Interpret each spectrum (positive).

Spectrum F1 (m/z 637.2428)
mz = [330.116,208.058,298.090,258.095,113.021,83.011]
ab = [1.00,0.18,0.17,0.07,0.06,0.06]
ann = ["","C8H11NNaO4+","C11H17NNaO7+","C9H17NNaO6+","C3H6NaO3+","C2H4NaO2+"]
Call: Composition C24H42N2NaO16+; not identified further. Class: Organooxygen compounds. Confidence 0.96. RT = 168 s

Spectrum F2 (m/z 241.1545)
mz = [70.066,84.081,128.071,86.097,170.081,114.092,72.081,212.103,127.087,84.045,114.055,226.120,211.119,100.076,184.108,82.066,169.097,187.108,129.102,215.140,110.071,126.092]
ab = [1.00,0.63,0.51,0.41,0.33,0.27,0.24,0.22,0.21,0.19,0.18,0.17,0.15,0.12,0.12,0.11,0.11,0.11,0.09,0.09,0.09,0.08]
ann = ["C4H8N+","C5H10N+","C6H10NO2+","C5H12N+","C8H12NO3+ (C4H9N lost)","C6H12NO+","C4H10N+","","C6H11N2O+","C4H6NO+","C5H8NO2+","","","C5H10NO+","","C5H8N+","C8H13N2O2+ (C4H8O lost)","C8H15N2O3+ (C4H6 lost)","C6H13N2O+","C10H19N2O3+ (C2H2 lost)","","C7H12NO+"]
Call: Composition C12H21N2O3+; not identified further. Confidence 0.90. RT = 149 s

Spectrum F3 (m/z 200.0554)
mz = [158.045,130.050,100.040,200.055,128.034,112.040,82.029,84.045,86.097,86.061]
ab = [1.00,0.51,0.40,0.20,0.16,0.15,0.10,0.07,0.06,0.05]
ann = ["C6H8NO4+ (C2H2O lost)","C5H8NO3+ (C3H2O2 lost)","C4H6NO2+","precursor","C5H6NO3+ (C3H4O2 lost)","C5H6NO2+ (C3H4O3 lost)","C4H4NO+","C4H6NO+","","C4H8NO+"]
Call: Composition C8H10NO5+; not identified further. Class: Carboxylic acids and derivatives. Confidence 1.00. RT = 183 s.
Possible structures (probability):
  Clavulanic acid, O=C(O)C1C(=CCO)OC2CC(=O)N21 as [M+H]+: 13%
  2-(2-oxopropanoylamino)pentanedioic acid, CC(=O)C(=O)NC(CCC(=O)O)C(=O)O as [M+H-H2O]+: 11%
  CC(=O)NC1=CC(C(O)C=O)OC1=O as [M+H]+: 4%
  none of these: 72%

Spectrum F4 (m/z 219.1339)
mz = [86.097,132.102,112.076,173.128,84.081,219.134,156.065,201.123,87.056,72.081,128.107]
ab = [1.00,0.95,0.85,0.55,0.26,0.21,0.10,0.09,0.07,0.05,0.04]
ann = ["C5H12N+","C6H14NO2+ (C3H5NO2 lost)","","C8H17N2O2+ (CH2O2 lost)","","precursor","","C9H17N2O3+ (H2O lost)","C3H7N2O+","",""]
Call: Formula C9H18N2O4, ion [M+H]+. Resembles Serylleucine (CC(C)CC(NC(=O)C(N)CO)C(=O)O) but not peak for peak; possibly an isomer. (Organic acids and derivatives > Carboxylic acids and derivatives). RT = 183 s

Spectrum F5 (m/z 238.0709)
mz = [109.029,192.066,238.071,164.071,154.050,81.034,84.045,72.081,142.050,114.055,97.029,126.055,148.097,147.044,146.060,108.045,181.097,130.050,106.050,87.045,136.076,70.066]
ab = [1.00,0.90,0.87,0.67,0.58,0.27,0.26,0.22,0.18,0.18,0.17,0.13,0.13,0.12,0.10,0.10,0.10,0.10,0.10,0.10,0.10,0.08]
ann = ["C6H5O2+","C10H10NO3+ (CH2O2 lost)","precursor","C9H10NO2+ (C2H2O3 lost)","C7H8NO3+ (C4H4O2 lost)","C5H5O+","C4H6NO+","","C6H8NO3+ (C5H4O2 lost)","C5H8NO2+","C5H5O2+","C6H8NO2+","","C9H7O2+ (C2H5NO3 lost)","C9H8NO+ (C2H4O4 lost)","C6H6NO+","","C5H8NO3+","C3H8NO3+","C4H7O2+","C8H10NO+","C4H8N+"]
Call: Ion C11H12NO5+, likely [M+H]+ of C11H11NO5; structure open. Class: Carboxylic acids and derivatives. Confidence 0.78. RT = 175 s.
Possible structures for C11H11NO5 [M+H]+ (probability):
  O=C(CN1C(=O)CCC1C(=O)O)c1ccco1: 37%
  none of these: 63%

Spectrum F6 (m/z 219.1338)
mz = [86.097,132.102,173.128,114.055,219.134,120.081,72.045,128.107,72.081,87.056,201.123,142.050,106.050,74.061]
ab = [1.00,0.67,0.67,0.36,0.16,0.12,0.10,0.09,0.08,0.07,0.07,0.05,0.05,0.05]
ann = ["C5H12N+","C6H14NO2+ (C3H5NO2 lost)","C8H17N2O2+ (CH2O2 lost)","","precursor","","","","","C3H7N2O+","C9H17N2O3+ (H2O lost)","","",""]
Call: Tentative: Serylleucine (C9H18N2O4, [M+H]+), CC(C)CC(NC(=O)C(N)CO)C(=O)O, or a close isomer. (Carboxylic acids and derivatives). RT = 158 s

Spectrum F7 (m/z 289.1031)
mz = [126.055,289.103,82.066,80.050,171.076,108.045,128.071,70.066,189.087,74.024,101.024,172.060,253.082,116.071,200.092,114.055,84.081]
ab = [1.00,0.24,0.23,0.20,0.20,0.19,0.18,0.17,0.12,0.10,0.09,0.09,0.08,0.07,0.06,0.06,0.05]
ann = ["C6H8NO2+","precursor","C5H8N+","C5H6N+","C7H11N2O3+","C6H6NO+","C6H10NO2+","C4H8N+","C7H13N2O4+","C2H4NO2+","C4H5O3+","C7H10NO4+","C11H13N2O5+ (2 H2O lost)","C5H10NO2+","C9H14NO4+ (C2H3NO3 lost)","C5H8NO2+","C5H10N+"]
Call: Ion C11H17N2O7+, likely [M+H]+ of C11H16N2O7; structure open. Class: Carboxylic acids and derivatives. Confidence 0.93. RT = 159 s

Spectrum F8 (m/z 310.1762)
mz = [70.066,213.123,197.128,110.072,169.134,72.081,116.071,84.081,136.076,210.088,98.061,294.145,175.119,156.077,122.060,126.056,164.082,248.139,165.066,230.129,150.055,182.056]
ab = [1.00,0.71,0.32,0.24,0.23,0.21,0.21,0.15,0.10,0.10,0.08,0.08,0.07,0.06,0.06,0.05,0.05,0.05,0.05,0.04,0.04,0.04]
ann = ["C4H8N+","C10H17N2O3+ (C5H7NO lost)","C10H17N2O2+","C5H8N3+","C9H17N2O+","C4H10N+","C5H10NO2+","C5H10N+","C8H10NO+","C9H12N3O3+","C5H8NO+","C14H20N3O4+ (CH4 lost)","","C6H10N3O2+","C7H8NO+","C6H8NO2+","C8H10N3O+","C13H18N3O2+ (C2H6O2 lost)","C8H9N2O2+","C13H16N3O+ (C2H8O3 lost)","C8H8NO2+","C7H8N3O3+"]
Call: Ion C15H24N3O4+, likely [M+H]+ of C15H23N3O4; structure open. Confidence 0.98. RT = 149 s.
Possible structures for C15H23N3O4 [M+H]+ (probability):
  Pro-Pro-Pro, O=C(O)C1CCCN1C(=O)C1CCCN1C(=O)C1CCCN1: 30%
  none of these: 70%

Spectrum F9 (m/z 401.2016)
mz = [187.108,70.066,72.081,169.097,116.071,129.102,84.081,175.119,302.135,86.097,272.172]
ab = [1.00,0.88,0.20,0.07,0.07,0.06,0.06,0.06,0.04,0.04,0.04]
ann = ["C8H15N2O3+","C4H8N+","C4H10N+","C8H13N2O2+","C5H10NO2+","C6H13N2O+","C5H10N+","C6H15N4O2+","C12H20N3O6+ (C5H9NO lost)","C5H12N+",""]
Call: Ion C17H29N4O7+, likely [M+H]+ of C17H28N4O7; structure open. Class: Polypeptides. Confidence 0.94. RT = 170 s.
Possible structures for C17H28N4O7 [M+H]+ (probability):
  CC(NC(=O)C1CCCN1C(=O)C(CC(=O)O)NC(=O)C(N)C(C)C)C(=O)O (in silico): 16%
  none of these: 84%

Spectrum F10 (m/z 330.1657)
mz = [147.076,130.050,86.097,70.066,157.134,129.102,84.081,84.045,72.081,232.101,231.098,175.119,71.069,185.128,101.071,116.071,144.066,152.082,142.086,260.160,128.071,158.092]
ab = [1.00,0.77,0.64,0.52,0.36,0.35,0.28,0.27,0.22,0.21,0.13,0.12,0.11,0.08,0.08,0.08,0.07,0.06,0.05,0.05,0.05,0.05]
ann = ["C5H11N2O3+","C5H8NO3+","C5H12N+","C4H8N+","C8H17N2O+","C6H13N2O+","C5H10N+","C4H6NO+","C4H10N+","","C9H15N2O5+ (C5H9NO lost)","","","C9H17N2O2+","C4H9N2O+","C5H10NO2+","C6H10NO3+","C7H10N3O+","C7H12NO2+","C11H22N3O4+ (C3H2O2 lost)","C6H10NO2+","C6H12N3O2+"]
Call: Ion C14H24N3O6+, likely [M+H]+ of C14H23N3O6; structure open. Confidence 0.94. RT = 155 s

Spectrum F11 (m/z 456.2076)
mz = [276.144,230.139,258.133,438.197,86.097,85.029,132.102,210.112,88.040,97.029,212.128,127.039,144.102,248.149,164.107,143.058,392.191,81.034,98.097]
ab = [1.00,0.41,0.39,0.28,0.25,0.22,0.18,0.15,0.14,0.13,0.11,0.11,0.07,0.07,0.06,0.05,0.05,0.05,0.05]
ann = ["C12H22NO6+","C11H20NO4+","C12H20NO5+","C18H32NO11+ (H2O lost)","C5H12N+","C4H5O2+","C6H14NO2+","C11H16NO3+","C3H6NO2+","C5H5O2+","C11H18NO3+","C6H7O3+","C7H14NO2+","C11H22NO5+","C10H14NO+","","C17H30NO9+ (CH2O2 + H2O lost)","C5H5O+","C6H12N+"]
Call: Composition C18H34NO12+; not identified further. Confidence 1.00. RT = 146 s

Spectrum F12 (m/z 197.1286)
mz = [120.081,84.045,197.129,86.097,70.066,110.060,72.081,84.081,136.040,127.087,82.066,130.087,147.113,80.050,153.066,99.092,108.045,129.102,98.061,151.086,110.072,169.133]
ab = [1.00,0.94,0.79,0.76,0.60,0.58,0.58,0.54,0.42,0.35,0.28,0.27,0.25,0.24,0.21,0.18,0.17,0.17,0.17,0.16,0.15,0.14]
ann = ["C8H10N+ (C2H7NO2 lost)","C4H6NO+","precursor","C5H12N+","C4H8N+","C6H8NO+ (C4H9NO lost)","C4H10N+","C5H10N+","","C6H11N2O+ (C4H6O lost)","C5H8N+","C6H12NO2+ (C4H5N lost)","C6H15N2O2+ (C4H2 lost)","C5H6N+","C7H9N2O2+ (C3H8 lost)","C5H11N2+ (C5H6O2 lost)","C6H6NO+ (C4H11NO lost)","C6H13N2O+ (C4H4O lost)","C5H8NO+ (C5H9NO lost)","C8H11N2O+ (C2H6O lost)","","C9H17N2O+ (CO lost)"]
Call: Composition C10H17N2O2+; not identified further. Confidence 0.99. RT = 185 s

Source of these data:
Source: Streptomyces clavuligerus
Mass spectrometer: Q Exactive
Study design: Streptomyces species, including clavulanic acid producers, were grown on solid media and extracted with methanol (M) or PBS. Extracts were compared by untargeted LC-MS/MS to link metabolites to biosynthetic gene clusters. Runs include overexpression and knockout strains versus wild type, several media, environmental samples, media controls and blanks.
Sample metadata: genotype: nocE overexpression; extract: methanol
Dataset: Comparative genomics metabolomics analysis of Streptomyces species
